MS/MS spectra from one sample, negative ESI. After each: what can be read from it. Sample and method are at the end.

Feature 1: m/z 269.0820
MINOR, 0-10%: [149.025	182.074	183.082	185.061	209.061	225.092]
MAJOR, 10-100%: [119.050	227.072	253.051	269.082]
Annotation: Ion formula C16H13O4-; adduct and structure open. Class: Stilbenes. (p = 1.00). CE 27.5.
Fragment ions: m/z 119.050 C8H7O- | m/z 149.025 C8H5O3- | m/z 182.074 C13H10O-• | m/z 183.082 C13H11O- | m/z 185.061 C12H9O2- | m/z 209.061 C14H9O2- | m/z 225.092 C15H13O2- | m/z 227.072 C14H11O3- | m/z 253.051 C15H9O4- | m/z 269.082 precursor

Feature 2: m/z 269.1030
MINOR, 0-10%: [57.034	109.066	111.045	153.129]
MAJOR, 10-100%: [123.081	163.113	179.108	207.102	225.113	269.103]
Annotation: C13H17O6-; most likely C13H18O6 as [M-H]-. No structure assigned. (p = 0.98). CE 27.5.
Fragment ions: m/z 57.034 C3H5O- | m/z 109.066 C7H9O- | m/z 123.081 C8H11O- | m/z 153.129 C10H17O- | m/z 163.113 C11H15O- | m/z 179.108 C11H15O2- | m/z 207.102 C12H15O3- | m/z 225.113 C12H17O4- | m/z 269.103 precursor

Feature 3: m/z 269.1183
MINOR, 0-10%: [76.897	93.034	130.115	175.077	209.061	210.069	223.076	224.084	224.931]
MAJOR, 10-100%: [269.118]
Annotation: C17H17O3-; most likely C17H18O3 as [M-H]-. No structure assigned. (p = 0.99). CE 27.5.
Structure candidates for C17H18O3 [M-H]-, most likely first: 4-[3-(4-hydroxyphenyl)oxan-3-yl]phenol, Oc1ccc(C2(c3ccc(O)cc3)CCCOC2)cc1, p=0.17 | 4-[5-hydroxy-1-(4-hydroxyphenyl)pent-1-enyl]phenol, OCCCC=C(c1ccc(O)cc1)c1ccc(O)cc1, p=0.10 | CC1CCC(c2ccc(O)cc2)(c2ccc(O)cc2)O1 (in silico), p=0.08 | 4-[4-(4-hydroxyphenyl)oxan-4-yl]phenol, Oc1ccc(C2(c3ccc(O)cc3)CCOCC2)cc1, p=0.07 | Oc1ccc(C2(c3ccc(O)cc3)CCCCO2)cc1 (in silico), p=0.03 | not listed, p=0.55
Fragment ions: m/z 93.034 C6H5O- | m/z 175.077 C11H11O2- | m/z 209.061 C14H9O2- | m/z 210.069 C14H10O2-• | m/z 223.076 C15H11O2- | m/z 224.084 C15H12O2-• | m/z 269.118 precursor

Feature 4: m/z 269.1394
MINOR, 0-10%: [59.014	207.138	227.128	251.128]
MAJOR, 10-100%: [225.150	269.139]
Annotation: C14H21O5-; most likely C14H22O5 as [M-H]-. No structure assigned. (p = 0.97). CE 27.5.
Structure candidates for C14H22O5 [M-H]-, most likely first: O=C(O)C(O)C(C(=O)O)C12CCCCC1CCCC2, p=0.07 | not listed, p=0.93
Fragment ions: m/z 225.150 C13H21O3- | m/z 269.139 precursor

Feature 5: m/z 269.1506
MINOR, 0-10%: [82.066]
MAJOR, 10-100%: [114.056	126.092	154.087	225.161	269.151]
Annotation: Ion formula C13H21N2O4-; adduct and structure open. Class: Carboxylic acids and derivatives. (p = 1.00). CE 27.5.
Fragment ions: m/z 82.066 C5H8N- | m/z 114.056 C5H8NO2- | m/z 126.092 C7H12NO- | m/z 154.087 C8H12NO2- | m/z 225.161 C12H21N2O2- | m/z 269.151 precursor

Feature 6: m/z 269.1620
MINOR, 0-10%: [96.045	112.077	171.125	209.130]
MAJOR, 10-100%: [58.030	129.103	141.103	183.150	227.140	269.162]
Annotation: C12H21N4O3-; most likely C12H22N4O3 as [M-H]-. No structure assigned. Class: Carboxylic acids and derivatives. (p = 0.99). CE 27.5.
Structure candidates for C12H22N4O3 [M-H]-, most likely first: CC(=O)NCCCCN(CC=C(C)C(=O)O)C(=N)N (in silico), p=0.19 | N=C(N)NCCCCNC(=O)C=CCCCC(=O)O (in silico), p=0.05 | not listed, p=0.76
Fragment ions: m/z 58.030 C2H4NO- | m/z 96.045 C5H6NO- | m/z 112.077 C6H10NO- | m/z 129.103 C6H13N2O- | m/z 141.103 C7H13N2O- | m/z 183.150 C10H19N2O- | m/z 209.130 C11H17N2O2- | m/z 227.140 C11H19N2O3- | m/z 269.162 precursor

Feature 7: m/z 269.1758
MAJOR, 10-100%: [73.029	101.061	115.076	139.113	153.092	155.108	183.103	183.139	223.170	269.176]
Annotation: Ion formula C15H25O4-; adduct and structure open. (p = 1.00). CE 27.5.
Fragment ions: m/z 73.029 C3H5O2- | m/z 101.061 C5H9O2- | m/z 115.076 C6H11O2- | m/z 139.113 C9H15O- | m/z 153.092 C9H13O2- | m/z 155.108 C9H15O2- | m/z 183.103 C10H15O3- | m/z 183.139 C11H19O2- | m/z 223.170 C14H23O2- | m/z 269.176 precursor

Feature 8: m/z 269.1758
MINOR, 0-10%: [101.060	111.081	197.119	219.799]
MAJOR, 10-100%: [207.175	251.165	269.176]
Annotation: Ion formula C15H25O4-; adduct and structure open. (p = 1.00). CE 27.5.
Fragment ions: m/z 111.081 C7H11O- | m/z 207.175 C14H23O- | m/z 251.165 C15H23O3- | m/z 269.176 precursor

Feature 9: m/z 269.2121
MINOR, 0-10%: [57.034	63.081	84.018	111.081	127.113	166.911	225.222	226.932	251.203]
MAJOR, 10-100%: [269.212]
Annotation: Ion formula C16H29O3-; adduct and structure open. Class: Fatty Acyls. (p = 1.00). CE 27.5.
Fragment ions: m/z 57.034 C3H5O- | m/z 111.081 C7H11O- | m/z 127.113 C8H15O- | m/z 225.222 C15H29O- | m/z 251.203 C16H27O2- | m/z 269.212 precursor

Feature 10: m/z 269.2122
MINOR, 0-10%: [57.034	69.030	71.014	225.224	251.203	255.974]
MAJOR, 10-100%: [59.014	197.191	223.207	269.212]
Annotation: Ion formula C16H29O3-; adduct and structure open. (p = 1.00). CE 27.5.
Fragment ions: m/z 57.034 C3H5O- | m/z 59.014 C2H3O2- | m/z 71.014 C3H3O2- | m/z 197.191 C13H25O- | m/z 223.207 C15H27O- | m/z 251.203 C16H27O2- | m/z 269.212 precursor

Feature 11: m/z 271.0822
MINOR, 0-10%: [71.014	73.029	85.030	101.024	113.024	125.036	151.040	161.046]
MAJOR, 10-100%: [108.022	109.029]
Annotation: [M-H]- of Arbutin (C12H16O7); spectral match. OCC1OC(Oc2ccc(O)cc2)C(O)C(O)C1O Stereochemistry is not determined. Belongs to Organooxygen compounds. CE 27.5.
Fragment ions: m/z 71.014 C3H3O2- | m/z 73.029 C3H5O2- | m/z 85.030 C4H5O2- | m/z 101.024 C4H5O3- | m/z 108.022 C6H4O2-• | m/z 109.029 C6H5O2- | m/z 113.024 C5H5O3- | m/z 151.040 C8H7O3- | m/z 161.046 C6H9O5-

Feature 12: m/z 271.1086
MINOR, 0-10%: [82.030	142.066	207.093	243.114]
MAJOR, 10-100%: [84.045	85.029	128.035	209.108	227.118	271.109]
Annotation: C15H15N2O3-; most likely C15H16N2O3 as [M-H]-. No structure assigned. (p = 0.97). CE 27.5.
Structure candidates for C15H16N2O3 [M-H]-, most likely first: O=C(O)C1CCC(=O)N1CCc1c[nH]c2ccccc12 (in silico), p=0.08 | N-(alpha-glutamyl)-2-naphthylamine, NC(CCC(=O)O)C(=O)Nc1ccc2ccccc2c1, p=0.05 | not listed, p=0.87
Fragment ions: m/z 82.030 C4H4NO- | m/z 84.045 C4H6NO- | m/z 85.029 C4H5O2- | m/z 128.035 C5H6NO3- | m/z 142.066 C10H8N- | m/z 207.093 C14H11N2- | m/z 209.108 C14H13N2- | m/z 227.118 C14H15N2O- | m/z 243.114 C14H15N2O2- | m/z 271.109 precursor

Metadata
Species named by the depositors: Selaginella moellendorffii
Acquired on: Q Exactive
Dataset: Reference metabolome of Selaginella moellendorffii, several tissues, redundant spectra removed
